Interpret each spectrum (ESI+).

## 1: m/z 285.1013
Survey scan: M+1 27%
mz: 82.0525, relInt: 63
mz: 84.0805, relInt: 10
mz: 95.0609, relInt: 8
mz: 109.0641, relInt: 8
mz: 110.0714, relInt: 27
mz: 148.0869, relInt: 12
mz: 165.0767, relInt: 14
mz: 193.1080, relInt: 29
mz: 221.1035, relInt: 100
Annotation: Ion C11H17N4O3S+, likely [M+H]+ of C11H16N4O3S; structure open. Likely class: Carboxylic acids and derivatives. Confidence 0.94. Retention 7.3 min. CE 50.
Peak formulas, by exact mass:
- m/z 84.0805 C5H10N+
- m/z 95.0609 C5H7N2+
- m/z 109.0641 C7H9O+
- m/z 110.0714 C5H8N3+
- m/z 148.0869 C8H10N3+
- m/z 165.0767 C7H9N4O+
- m/z 193.1080 C9H13N4O+ loss of C2H4O2S
- m/z 221.1035 C10H13N4O2+ loss of CH4OS
Possible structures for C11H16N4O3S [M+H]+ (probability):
- C[S+]([O-])CCC1NC(=O)C(Cc2cnc[nH]2)NC1=O (in silico) 14%
- other 86%

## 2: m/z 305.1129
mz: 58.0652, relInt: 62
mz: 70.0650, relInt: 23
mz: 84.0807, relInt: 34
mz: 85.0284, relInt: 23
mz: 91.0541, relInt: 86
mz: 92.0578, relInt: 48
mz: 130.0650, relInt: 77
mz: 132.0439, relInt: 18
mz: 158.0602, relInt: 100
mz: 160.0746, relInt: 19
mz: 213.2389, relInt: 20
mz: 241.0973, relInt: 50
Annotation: Ion C15H17N2O5+, likely [M+H]+ of C15H16N2O5; structure open. Confidence 0.93. Retention 7.3 min. CE 50.
Peak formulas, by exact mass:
- m/z 58.0652 C3H8N+
- m/z 70.0650 C4H8N+
- m/z 84.0807 C5H10N+
- m/z 85.0284 C4H5O2+
- m/z 91.0541 C7H7+
- m/z 130.0650 C9H8N+
- m/z 132.0439 C8H6NO+
- m/z 158.0602 C10H8NO+
- m/z 160.0746 C10H10NO+
- m/z 241.0973 C14H13N2O2+ loss of CH2O2 + H2O

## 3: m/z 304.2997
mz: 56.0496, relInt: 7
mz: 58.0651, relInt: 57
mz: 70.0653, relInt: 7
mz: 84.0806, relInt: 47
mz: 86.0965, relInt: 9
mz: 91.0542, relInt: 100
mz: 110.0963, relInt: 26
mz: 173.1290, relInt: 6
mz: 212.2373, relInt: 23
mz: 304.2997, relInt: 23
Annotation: [M]+ of C21H38N: Benzododecinium, CCCCCCCCCCCC[N+](C)(C)Cc1ccccc1, or an isomer much like it. Confidence 0.92. Retention 7.3 min. CE 50.
Peak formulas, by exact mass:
- m/z 56.0496 C3H6N+
- m/z 58.0651 C3H8N+
- m/z 70.0653 C4H8N+
- m/z 84.0806 C5H10N+
- m/z 86.0965 C5H12N+
- m/z 91.0542 C7H7+
- m/z 110.0963 C7H12N+
- m/z 212.2373 C14H30N+ loss of C7H8
- m/z 304.2997 C21H38N+ precursor
Possible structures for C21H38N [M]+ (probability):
- Benzododecinium, CCCCCCCCCCCC[N+](C)(C)Cc1ccccc1 92%
- other 8%

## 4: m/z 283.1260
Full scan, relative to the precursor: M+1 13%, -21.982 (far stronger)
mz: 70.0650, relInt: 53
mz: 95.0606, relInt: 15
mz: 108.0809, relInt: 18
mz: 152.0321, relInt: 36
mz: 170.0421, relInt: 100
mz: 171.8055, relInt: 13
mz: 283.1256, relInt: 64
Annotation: Ion C11H20N2NaO5+, likely [M+Na]+ of C11H20N2O5; structure open. Likely class: Carboxylic acids and derivatives. Confidence 0.98. Retention 7.4 min. CE 50.
Peak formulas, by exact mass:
- m/z 70.0650 C4H8N+
- m/z 95.0606 C5H7N2+
- m/z 108.0809 C7H10N+
- m/z 152.0321 C5H7NNaO3+
- m/z 170.0421 C5H9NNaO4+
- m/z 283.1256 C11H20N2NaO5+ precursor

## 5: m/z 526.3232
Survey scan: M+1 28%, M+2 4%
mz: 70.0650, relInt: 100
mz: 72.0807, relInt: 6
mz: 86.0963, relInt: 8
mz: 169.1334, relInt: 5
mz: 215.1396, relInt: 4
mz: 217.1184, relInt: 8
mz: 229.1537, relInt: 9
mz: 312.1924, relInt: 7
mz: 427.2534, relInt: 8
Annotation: Ion C25H44N5O7+, likely [M+H]+ of C25H43N5O7; structure open. Likely class: Polypeptides. Confidence 0.99. Retention 7.4 min. CE 50.
Peak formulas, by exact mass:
- m/z 70.0650 C4H8N+
- m/z 72.0807 C4H10N+
- m/z 86.0963 C5H12N+
- m/z 169.1334 C9H17N2O+
- m/z 215.1396 C10H19N2O3+
- m/z 217.1184 C9H17N2O4+
- m/z 229.1537 C11H21N2O3+
- m/z 312.1924 C15H26N3O4+

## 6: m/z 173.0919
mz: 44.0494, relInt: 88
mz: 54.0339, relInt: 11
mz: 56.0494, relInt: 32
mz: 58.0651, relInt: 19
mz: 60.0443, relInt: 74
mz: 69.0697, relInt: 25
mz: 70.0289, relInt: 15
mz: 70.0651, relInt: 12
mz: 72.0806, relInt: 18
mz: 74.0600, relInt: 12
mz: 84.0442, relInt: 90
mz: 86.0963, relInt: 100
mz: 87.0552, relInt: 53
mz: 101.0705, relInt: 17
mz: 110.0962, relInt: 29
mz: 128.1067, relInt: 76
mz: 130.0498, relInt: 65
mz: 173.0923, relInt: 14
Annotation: Ion formula C7H13N2O3+; adduct and structure open. Confidence 0.98. Retention 7.4 min. CE 50.
Peak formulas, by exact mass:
- m/z 44.0494 C2H6N+
- m/z 54.0339 C3H4N+
- m/z 56.0494 C3H6N+
- m/z 58.0651 C3H8N+
- m/z 60.0443 C2H6NO+
- m/z 69.0697 C5H9+
- m/z 70.0289 C3H4NO+
- m/z 70.0651 C4H8N+
- m/z 72.0806 C4H10N+
- m/z 74.0600 C3H8NO+ loss of C4H5NO2
- m/z 84.0442 C4H6NO+ loss of C3H7NO2
- m/z 86.0963 C5H12N+ loss of C2HNO3
- m/z 87.0552 C3H7N2O+ loss of C4H6O2
- m/z 101.0705 C4H9N2O+ loss of C3H4O2
- m/z 130.0498 C5H8NO3+ loss of C2H5N
- m/z 173.0923 C7H13N2O3+ precursor

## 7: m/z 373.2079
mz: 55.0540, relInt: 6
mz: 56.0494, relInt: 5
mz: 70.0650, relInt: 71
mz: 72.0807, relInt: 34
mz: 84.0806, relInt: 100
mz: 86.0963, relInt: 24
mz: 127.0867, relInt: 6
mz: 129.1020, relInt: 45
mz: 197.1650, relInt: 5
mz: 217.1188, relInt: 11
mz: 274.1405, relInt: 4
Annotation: Ion C16H29N4O6+, likely [M+H]+ of C16H28N4O6; structure open. Confidence 0.98. Retention 7.4 min. CE 50.
Peak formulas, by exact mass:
- m/z 55.0540 C4H7+
- m/z 56.0494 C3H6N+
- m/z 70.0650 C4H8N+
- m/z 72.0807 C4H10N+
- m/z 84.0806 C5H10N+
- m/z 86.0963 C5H12N+
- m/z 127.0867 C6H11N2O+
- m/z 129.1020 C6H13N2O+
- m/z 197.1650 C11H21N2O+
- m/z 217.1188 C9H17N2O4+

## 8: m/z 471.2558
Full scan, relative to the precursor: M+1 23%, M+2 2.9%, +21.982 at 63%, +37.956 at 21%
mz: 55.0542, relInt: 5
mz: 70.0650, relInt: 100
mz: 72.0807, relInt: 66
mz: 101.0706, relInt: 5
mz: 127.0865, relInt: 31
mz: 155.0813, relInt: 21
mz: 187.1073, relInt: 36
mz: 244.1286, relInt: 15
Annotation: Ion formula C20H35N6O7+; adduct and structure open. Likely class: Polypeptides. Confidence 0.96. Retention 7.4 min. CE 50.
Peak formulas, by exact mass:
- m/z 55.0542 C4H7+
- m/z 70.0650 C4H8N+
- m/z 72.0807 C4H10N+
- m/z 101.0706 C4H9N2O+
- m/z 127.0865 C6H11N2O+
- m/z 155.0813 C7H11N2O2+
- m/z 187.1073 C8H15N2O3+
- m/z 244.1286 C10H18N3O4+

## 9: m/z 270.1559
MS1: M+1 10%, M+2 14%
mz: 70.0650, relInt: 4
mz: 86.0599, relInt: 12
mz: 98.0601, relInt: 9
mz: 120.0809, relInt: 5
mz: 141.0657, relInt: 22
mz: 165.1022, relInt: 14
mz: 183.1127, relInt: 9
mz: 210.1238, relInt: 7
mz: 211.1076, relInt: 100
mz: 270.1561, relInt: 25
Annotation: Ion C11H20N5O3+, likely [M+H]+ of C11H19N5O3; structure open. Likely class: Carboxylic acids and derivatives. Confidence 0.97. Retention 7.4 min. CE 50.
Peak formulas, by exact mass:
- m/z 70.0650 C4H8N+
- m/z 86.0599 C4H8NO+
- m/z 98.0601 C5H8NO+
- m/z 120.0809 C8H10N+
- m/z 141.0657 C6H9N2O2+
- m/z 165.1022 C9H13N2O+
- m/z 183.1127 C9H15N2O2+ loss of C2H5N3O
- m/z 210.1238 C10H16N3O2+ loss of CH4N2O
- m/z 211.1076 C10H15N2O3+ loss of CH5N3
- m/z 270.1561 C11H20N5O3+ precursor
Possible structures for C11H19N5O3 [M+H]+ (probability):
- N=C(N)NCCCC1NC(=O)C2CC(O)CN2C1=O (in silico) 20%
- other 80%

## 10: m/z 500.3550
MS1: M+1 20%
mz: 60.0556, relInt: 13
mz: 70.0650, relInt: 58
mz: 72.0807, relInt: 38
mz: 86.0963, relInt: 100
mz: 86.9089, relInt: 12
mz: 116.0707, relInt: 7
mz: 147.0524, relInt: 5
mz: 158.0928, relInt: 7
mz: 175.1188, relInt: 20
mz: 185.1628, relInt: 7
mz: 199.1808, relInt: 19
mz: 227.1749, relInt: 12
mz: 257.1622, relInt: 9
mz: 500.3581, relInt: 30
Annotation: Ion formula C23H46N7O5+; adduct and structure open. Likely class: Polypeptides. Confidence 0.99. Retention 7.4 min. CE 50.
Peak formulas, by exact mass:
- m/z 70.0650 C4H8N+
- m/z 72.0807 C4H10N+
- m/z 86.0963 C5H12N+
- m/z 116.0707 C5H10NO2+
- m/z 158.0928 C6H12N3O2+
- m/z 175.1188 C6H15N4O2+
- m/z 199.1808 C11H23N2O+
- m/z 227.1749 C12H23N2O2+
- m/z 500.3581 C23H46N7O5+ precursor

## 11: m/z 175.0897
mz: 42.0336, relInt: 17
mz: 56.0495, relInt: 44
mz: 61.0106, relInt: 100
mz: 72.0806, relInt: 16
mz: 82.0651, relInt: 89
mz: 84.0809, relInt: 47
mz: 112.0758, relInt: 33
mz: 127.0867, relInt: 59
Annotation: Ion formula C7H15N2OS+; adduct and structure open. Confidence 0.96. Retention 7.4 min. CE 50.
Peak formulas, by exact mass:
- m/z 42.0336 C2H4N+
- m/z 56.0495 C3H6N+
- m/z 61.0106 C2H5S+
- m/z 72.0806 C4H10N+
- m/z 82.0651 C5H8N+ loss of C2H7NOS
- m/z 84.0809 C5H10N+ loss of C2H5NOS
- m/z 112.0758 C6H10NO+ loss of CH5NS
- m/z 127.0867 C6H11N2O+ loss of CH4S

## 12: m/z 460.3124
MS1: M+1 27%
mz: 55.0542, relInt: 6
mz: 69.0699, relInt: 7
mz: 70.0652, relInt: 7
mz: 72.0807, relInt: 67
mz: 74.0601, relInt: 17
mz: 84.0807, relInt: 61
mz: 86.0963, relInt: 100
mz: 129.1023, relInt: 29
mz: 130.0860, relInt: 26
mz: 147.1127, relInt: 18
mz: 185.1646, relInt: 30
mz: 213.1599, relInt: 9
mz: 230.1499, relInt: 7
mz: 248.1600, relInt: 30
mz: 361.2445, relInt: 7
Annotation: Ion C21H42N5O6+, likely [M+H]+ of C21H41N5O6; structure open. Likely class: Polypeptides. Confidence 1.00. Retention 7.4 min. CE 50.
Peak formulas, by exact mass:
- m/z 55.0542 C4H7+
- m/z 69.0699 C5H9+
- m/z 70.0652 C4H8N+
- m/z 72.0807 C4H10N+
- m/z 74.0601 C3H8NO+
- m/z 84.0807 C5H10N+
- m/z 86.0963 C5H12N+
- m/z 129.1023 C6H13N2O+
- m/z 130.0860 C6H12NO2+
- m/z 147.1127 C6H15N2O2+
- m/z 185.1646 C10H21N2O+
- m/z 213.1599 C11H21N2O2+
- m/z 230.1499 C10H20N3O3+
- m/z 248.1600 C10H22N3O4+
- m/z 361.2445 C16H33N4O5+ loss of C5H9NO
Possible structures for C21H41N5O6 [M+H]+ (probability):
- CCC(C)C(NC(=O)C(N)C(C)C)C(=O)NC(C(=O)NC(CCCCN)C(=O)O)C(C)O (in silico) 14%
- other 86%

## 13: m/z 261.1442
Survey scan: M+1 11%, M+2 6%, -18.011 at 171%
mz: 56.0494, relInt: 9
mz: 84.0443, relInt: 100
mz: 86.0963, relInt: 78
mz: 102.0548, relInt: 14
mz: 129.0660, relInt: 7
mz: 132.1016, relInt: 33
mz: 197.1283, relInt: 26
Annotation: Ion C11H21N2O5+, likely [M+H]+ of C11H20N2O5; structure open. Likely class: Carboxylic acids and derivatives. Confidence 0.98. Retention 7.4 min. CE 50.
Peak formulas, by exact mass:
- m/z 56.0494 C3H6N+
- m/z 84.0443 C4H6NO+
- m/z 86.0963 C5H12N+
- m/z 102.0548 C4H8NO2+
- m/z 129.0660 C5H9N2O2+
- m/z 132.1016 C6H14NO2+
- m/z 197.1283 C10H17N2O2+ loss of CH2O2 + H2O
Possible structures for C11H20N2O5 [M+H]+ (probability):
- glutamylisoleucine, CCC(C)C(NC(=O)C(N)CCC(=O)O)C(=O)O 43%
- Glu-Leu, CC(C)CC(NC(=O)C(N)CCC(=O)O)C(=O)O 3%
- gamma-Glu-Ile, CCC(C)C(NC(=O)CCC(N)C(=O)O)C(=O)O 3%
- other 51%

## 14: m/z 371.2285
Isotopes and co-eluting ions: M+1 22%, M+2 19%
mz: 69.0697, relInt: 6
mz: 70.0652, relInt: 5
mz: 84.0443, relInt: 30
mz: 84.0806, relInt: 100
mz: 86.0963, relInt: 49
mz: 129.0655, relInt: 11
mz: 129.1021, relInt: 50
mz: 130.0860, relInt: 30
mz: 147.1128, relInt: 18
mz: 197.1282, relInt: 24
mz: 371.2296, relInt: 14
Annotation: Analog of PyroGlu-Pro-Lys (NCCCCC(NC(=O)C1CCCN1C(=O)C1CCC(=O)N1)C(=O)O); mass difference +16.0313, +CH4. So [M+H]+ of C17H30N4O5. Treat the relationship as a lead only. Retention 7.4 min. CE 50.
Peak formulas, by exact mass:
- m/z 70.0652 C4H8N+
- m/z 84.0443 C4H6NO+
- m/z 84.0806 C5H10N+
- m/z 86.0963 C5H12N+
- m/z 129.1021 C6H13N2O+
- m/z 130.0860 C6H12NO2+
- m/z 147.1128 C6H15N2O2+
- m/z 197.1282 C10H17N2O2+
- m/z 371.2296 C17H31N4O5+ precursor

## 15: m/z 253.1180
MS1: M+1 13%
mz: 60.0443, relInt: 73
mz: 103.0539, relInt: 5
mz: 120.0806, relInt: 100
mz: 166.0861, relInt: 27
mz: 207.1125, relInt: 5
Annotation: C12H16N2O4, [M+H]+: Ser-phe or an isomer (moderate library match). NC(CO)C(=O)NC(Cc1ccccc1)C(=O)O. Retention 7.4 min. CE 50.
Peak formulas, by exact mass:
- m/z 60.0443 C2H6NO+
- m/z 120.0806 C8H10N+
- m/z 166.0861 C9H12NO2+ loss of C3H5NO2
- m/z 207.1125 C11H15N2O2+ loss of CH2O2

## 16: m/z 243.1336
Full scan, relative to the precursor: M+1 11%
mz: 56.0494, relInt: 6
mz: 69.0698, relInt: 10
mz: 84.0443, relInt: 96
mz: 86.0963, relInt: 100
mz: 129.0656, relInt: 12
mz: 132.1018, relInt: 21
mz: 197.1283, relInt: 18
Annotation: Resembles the [M+H]+ spectrum of Pyroglutamylvaline (CC(C)C(NC(=O)C1CCC(=O)N1)C(=O)O, m/z 229.1183); the precursor differs by +CH2. Likely C11H18N2O4, observed as [M+H]+. Reads as one more CH2 (methylated form or homolog). The link is tentative. Retention 7.4 min. CE 50.
Peak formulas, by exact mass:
- m/z 56.0494 C3H6N+
- m/z 69.0698 C5H9+
- m/z 84.0443 C4H6NO+
- m/z 86.0963 C5H12N+
- m/z 129.0656 C5H9N2O2+
- m/z 132.1018 C6H14NO2+
- m/z 197.1283 C10H17N2O2+ loss of CH2O2

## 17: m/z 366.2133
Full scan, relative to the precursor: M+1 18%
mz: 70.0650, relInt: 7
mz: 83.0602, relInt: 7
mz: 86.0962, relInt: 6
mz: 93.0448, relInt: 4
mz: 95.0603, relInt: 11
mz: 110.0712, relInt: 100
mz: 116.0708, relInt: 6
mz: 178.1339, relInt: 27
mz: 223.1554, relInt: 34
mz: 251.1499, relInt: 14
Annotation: Ion C17H28N5O4+, likely [M+H]+ of C17H27N5O4; structure open. Likely class: Carboxylic acids and derivatives. Confidence 0.99. Retention 7.4 min. CE 50.
Peak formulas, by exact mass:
- m/z 70.0650 C4H8N+
- m/z 83.0602 C4H7N2+
- m/z 86.0962 C5H12N+
- m/z 93.0448 C5H5N2+
- m/z 95.0603 C5H7N2+
- m/z 110.0712 C5H8N3+
- m/z 116.0708 C5H10NO2+
- m/z 178.1339 C10H16N3+
- m/z 223.1554 C11H19N4O+
- m/z 251.1499 C12H19N4O2+
Possible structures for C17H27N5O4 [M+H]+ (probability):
- CC(C)CC(NC(=O)C(N)Cc1cnc[nH]1)C(=O)N1CCCC1C(=O)O 44%
- CCC(C)C(NC(=O)C(N)Cc1cnc[nH]1)C(=O)N1CCCC1C(=O)O 16%
- other 40%

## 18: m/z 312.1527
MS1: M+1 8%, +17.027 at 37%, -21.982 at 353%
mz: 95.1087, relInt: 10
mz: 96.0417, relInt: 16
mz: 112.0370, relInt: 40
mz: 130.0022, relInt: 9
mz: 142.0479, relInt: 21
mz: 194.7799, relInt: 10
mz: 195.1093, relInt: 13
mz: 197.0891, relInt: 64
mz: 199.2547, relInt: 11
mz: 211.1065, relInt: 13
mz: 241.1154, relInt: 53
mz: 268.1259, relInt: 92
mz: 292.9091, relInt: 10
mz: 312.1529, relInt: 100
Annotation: Ion C12H23N3NaO5+, likely [M+Na]+ of C12H23N3O5; structure open. Confidence 0.98. Retention 7.4 min. CE 50.
Peak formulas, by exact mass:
- m/z 96.0417 C3H7NNaO+
- m/z 112.0370 C3H7NNaO2+
- m/z 142.0479 C4H9NNaO3+
- m/z 195.1093 C8H16N2NaO2+
- m/z 197.0891 C7H14N2NaO3+
- m/z 241.1154 C9H18N2NaO4+ loss of C3H5NO
- m/z 268.1259 C10H19N3NaO4+ loss of C2H4O
- m/z 312.1529 C12H23N3NaO5+ precursor
Possible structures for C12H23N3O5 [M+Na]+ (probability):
- Thr-Val-Ala, CC(NC(=O)C(NC(=O)C(N)C(C)O)C(C)C)C(=O)O 45%
- other 55%

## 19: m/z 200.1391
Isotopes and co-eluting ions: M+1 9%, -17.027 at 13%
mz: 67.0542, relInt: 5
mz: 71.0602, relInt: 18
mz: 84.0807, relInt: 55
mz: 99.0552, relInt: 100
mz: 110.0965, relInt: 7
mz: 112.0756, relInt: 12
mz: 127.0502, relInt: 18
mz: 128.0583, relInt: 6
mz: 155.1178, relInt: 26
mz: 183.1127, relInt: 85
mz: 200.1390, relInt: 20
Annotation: Ion formula C9H18N3O2+; adduct and structure open. Likely class: Carboxylic acids and derivatives. Confidence 0.99. Retention 7.5 min. CE 50.
Peak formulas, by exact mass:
- m/z 67.0542 C5H7+
- m/z 71.0602 C3H7N2+
- m/z 84.0807 C5H10N+
- m/z 99.0552 C4H7N2O+
- m/z 110.0965 C7H12N+ loss of C2H6N2O2
- m/z 112.0756 C6H10NO+ loss of C3H8N2O
- m/z 127.0502 C5H7N2O2+ loss of C4H11N
- m/z 155.1178 C8H15N2O+ loss of CH3NO
- m/z 183.1127 C9H15N2O2+ loss of NH3
- m/z 200.1390 C9H18N3O2+ precursor
Possible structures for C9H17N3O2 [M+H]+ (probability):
- 3-(4-aminobutyl)-6-methylpiperazine-2,5-dione, CC1NC(=O)C(CCCCN)NC1=O 27%
- other 73%

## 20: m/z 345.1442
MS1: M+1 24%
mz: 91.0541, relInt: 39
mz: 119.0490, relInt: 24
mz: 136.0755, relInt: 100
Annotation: C18H20N2O5, seen as [M+H]+. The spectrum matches Tyr-Tyr, NC(Cc1ccc(O)cc1)C(=O)NC(Cc1ccc(O)cc1)C(=O)O (MSI level 2). Compound class: Organic acids and derivatives / Carboxylic acids and derivatives. Retention 7.5 min. CE 50.
Peak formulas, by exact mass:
- m/z 91.0541 C7H7+ benzyl/tropylium
- m/z 119.0490 C8H7O+
- m/z 136.0755 C8H10NO+ tyrosine immonium

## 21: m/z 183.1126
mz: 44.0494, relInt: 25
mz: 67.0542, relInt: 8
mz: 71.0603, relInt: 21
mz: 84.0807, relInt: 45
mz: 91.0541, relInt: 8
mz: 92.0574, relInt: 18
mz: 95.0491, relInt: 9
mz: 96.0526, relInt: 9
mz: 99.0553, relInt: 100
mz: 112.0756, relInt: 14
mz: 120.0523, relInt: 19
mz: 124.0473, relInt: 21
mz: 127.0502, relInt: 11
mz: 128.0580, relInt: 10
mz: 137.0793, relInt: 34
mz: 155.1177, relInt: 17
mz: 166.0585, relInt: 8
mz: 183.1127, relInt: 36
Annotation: Ion formula C9H15N2O2+; adduct and structure open. Likely class: Carboxylic acids and derivatives. Confidence 0.94. Retention 7.5 min. CE 50.
Peak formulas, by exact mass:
- m/z 44.0494 C2H6N+
- m/z 67.0542 C5H7+
- m/z 71.0603 C3H7N2+
- m/z 84.0807 C5H10N+ loss of C4H5NO2
- m/z 91.0541 C7H7+ loss of C2H8N2O2
- m/z 95.0491 C6H7O+ loss of C3H8N2O
- m/z 99.0553 C4H7N2O+ loss of C5H8O
- m/z 112.0756 C6H10NO+ loss of C3H5NO
- m/z 127.0502 C5H7N2O2+ loss of C4H8
- m/z 155.1177 C8H15N2O+ loss of CO
- m/z 183.1127 C9H15N2O2+ precursor

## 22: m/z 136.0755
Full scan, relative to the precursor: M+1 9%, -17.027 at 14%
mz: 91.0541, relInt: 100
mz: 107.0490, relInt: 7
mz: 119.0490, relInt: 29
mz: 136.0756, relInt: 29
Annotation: Ion formula C8H10NO+; adduct and structure open. Possibly formed in the source. Confidence 1.00. Retention 7.5 min. CE 50.
Peak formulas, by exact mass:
- m/z 91.0541 C7H7+ loss of CH3NO
- m/z 107.0490 C7H7O+ loss of CH3N
- m/z 119.0490 C8H7O+ loss of NH3
- m/z 136.0756 C8H10NO+ precursor

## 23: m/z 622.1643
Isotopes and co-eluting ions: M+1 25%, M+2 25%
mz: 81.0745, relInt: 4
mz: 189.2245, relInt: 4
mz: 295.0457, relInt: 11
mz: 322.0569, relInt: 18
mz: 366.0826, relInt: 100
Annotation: No annotation. Retention 7.5 min. CE 50.

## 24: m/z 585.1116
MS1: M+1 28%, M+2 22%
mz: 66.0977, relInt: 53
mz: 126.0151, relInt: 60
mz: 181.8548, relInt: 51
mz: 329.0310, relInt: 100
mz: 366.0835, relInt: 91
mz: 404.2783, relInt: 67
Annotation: Unassigned. Retention 7.5 min. CE 50.

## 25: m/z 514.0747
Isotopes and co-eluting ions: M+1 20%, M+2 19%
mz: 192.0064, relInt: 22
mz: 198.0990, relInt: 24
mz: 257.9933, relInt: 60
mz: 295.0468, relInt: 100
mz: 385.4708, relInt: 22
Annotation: No confident match or formula. Retention 7.5 min. CE 50.

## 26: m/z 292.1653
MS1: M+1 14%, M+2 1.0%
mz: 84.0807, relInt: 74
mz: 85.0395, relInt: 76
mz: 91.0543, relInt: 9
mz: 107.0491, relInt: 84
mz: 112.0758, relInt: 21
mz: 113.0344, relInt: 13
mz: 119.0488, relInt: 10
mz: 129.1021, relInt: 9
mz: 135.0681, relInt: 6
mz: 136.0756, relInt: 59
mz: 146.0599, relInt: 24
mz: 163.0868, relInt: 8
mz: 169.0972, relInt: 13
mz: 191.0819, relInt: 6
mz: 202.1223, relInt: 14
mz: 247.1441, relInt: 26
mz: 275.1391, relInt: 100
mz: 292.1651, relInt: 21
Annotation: Ion formula C15H22N3O3+; adduct and structure open. Likely class: Carboxylic acids and derivatives. Confidence 0.99. Retention 7.5 min. CE 50.
Peak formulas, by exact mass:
- m/z 84.0807 C5H10N+
- m/z 85.0395 C3H5N2O+
- m/z 91.0543 C7H7+
- m/z 107.0491 C7H7O+
- m/z 112.0758 C6H10NO+
- m/z 113.0344 C4H5N2O2+
- m/z 119.0488 C8H7O+
- m/z 129.1021 C6H13N2O+
- m/z 136.0756 C8H10NO+
- m/z 146.0599 C9H8NO+
- m/z 163.0868 C9H11N2O+
- m/z 169.0972 C8H13N2O2+
- m/z 191.0819 C10H11N2O2+
- m/z 202.1223 C13H16NO+ loss of C2H6N2O2
- m/z 247.1441 C14H19N2O2+ loss of CH3NO
- m/z 275.1391 C15H19N2O3+ loss of NH3
- m/z 292.1651 C15H22N3O3+ precursor

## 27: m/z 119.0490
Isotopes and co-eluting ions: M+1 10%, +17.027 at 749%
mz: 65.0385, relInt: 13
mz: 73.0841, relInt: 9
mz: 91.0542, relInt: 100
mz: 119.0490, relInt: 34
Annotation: Ion formula C8H7O+; adduct and structure open. Confidence 0.99. Retention 7.5 min. CE 50.
Peak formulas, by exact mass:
- m/z 65.0385 C5H5+ loss of C3H2O
- m/z 91.0542 C7H7+ loss of CO
- m/z 119.0490 C8H7O+ precursor

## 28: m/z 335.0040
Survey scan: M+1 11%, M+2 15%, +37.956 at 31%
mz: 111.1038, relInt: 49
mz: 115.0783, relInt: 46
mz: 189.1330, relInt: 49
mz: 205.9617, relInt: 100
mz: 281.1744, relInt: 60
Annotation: Not annotated. Retention 7.5 min. CE 50.

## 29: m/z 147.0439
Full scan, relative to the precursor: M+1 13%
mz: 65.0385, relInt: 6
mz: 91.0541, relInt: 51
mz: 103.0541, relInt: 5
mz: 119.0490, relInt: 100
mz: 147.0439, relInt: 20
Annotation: Ion formula C9H7O2+; adduct and structure open. Possibly formed in the source. Confidence 1.00. Retention 7.5 min. CE 50.
Peak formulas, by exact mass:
- m/z 65.0385 C5H5+ loss of C4H2O2
- m/z 91.0541 C7H7+ loss of C2O2
- m/z 103.0541 C8H7+ loss of CO2
- m/z 119.0490 C8H7O+ loss of CO
- m/z 147.0439 C9H7O2+ precursor

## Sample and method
Species: Escherichia coli
Mass spectrometer: Thermo Orbitrap Exploris 240
Strain: clinical isolate
Dose: 4x MIC
Material: culture supernatant
Time: 4 h
Data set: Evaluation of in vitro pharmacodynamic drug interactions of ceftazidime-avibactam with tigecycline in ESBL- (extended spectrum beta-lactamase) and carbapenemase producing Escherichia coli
